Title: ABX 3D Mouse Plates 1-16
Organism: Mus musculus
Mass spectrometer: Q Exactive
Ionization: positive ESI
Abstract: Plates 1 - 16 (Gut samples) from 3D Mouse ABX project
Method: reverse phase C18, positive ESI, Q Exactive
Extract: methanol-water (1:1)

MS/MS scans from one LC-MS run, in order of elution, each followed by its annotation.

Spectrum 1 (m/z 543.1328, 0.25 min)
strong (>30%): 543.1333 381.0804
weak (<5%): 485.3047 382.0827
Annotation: C21H28NaO15+; most likely C21H28O15 as [M+Na]+. No structure assigned. Estimated probability 0.95.

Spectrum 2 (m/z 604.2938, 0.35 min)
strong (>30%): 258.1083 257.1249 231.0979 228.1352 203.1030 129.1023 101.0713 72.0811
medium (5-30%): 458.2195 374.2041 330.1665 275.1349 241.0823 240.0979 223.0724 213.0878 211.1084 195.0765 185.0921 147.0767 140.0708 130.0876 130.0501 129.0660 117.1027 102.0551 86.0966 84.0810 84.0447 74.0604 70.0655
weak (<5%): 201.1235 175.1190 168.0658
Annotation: C24H42N7O11+; most likely C24H41N7O11 as [M+H]+. No structure assigned. Estimated probability 0.99.
Candidates for C24H41N7O11 [M+H]+, with the chance of each: CC(C)C(NC(=O)C(CCC(=O)O)NC(=O)C(N)C(C)O)C(=O)NC(CCC(N)=O)C(=O)NC(CCC(N)=O)C(=O)O (in silico), p=0.18; something else, p=0.82

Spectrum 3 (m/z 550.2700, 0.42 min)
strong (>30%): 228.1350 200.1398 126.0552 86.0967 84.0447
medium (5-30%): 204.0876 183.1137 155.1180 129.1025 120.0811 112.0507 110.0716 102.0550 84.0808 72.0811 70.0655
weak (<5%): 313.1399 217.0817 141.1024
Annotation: C22H40N5O11+; most likely C22H39N5O11 as [M+H]+. No structure assigned. Estimated probability 0.97.
Candidates for C22H39N5O11 [M+H]+, with the chance of each: CCC(C)C(NC(=O)C(N)CC(=O)NC1OC(CO)C(O)C(O)C1NC(C)=O)C(=O)NC(C(=O)O)C(C)O (in silico), p=0.08; CCC(C)C(NC(=O)C(N)CC(N)=O)C(=O)NC(C(=O)O)C(C)OC1OC(CO)C(O)C(O)C1NC(C)=O (in silico), p=0.03; something else, p=0.89

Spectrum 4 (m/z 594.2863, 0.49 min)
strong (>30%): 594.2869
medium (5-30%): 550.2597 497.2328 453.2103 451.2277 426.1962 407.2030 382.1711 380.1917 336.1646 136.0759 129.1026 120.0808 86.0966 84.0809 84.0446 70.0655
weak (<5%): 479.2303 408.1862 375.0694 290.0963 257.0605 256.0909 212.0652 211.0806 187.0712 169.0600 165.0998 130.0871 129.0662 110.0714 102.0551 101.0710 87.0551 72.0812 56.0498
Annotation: C24H41N7NaO9+; most likely C24H41N7O9 as [M+Na]+. No structure assigned. Estimated probability 0.90.
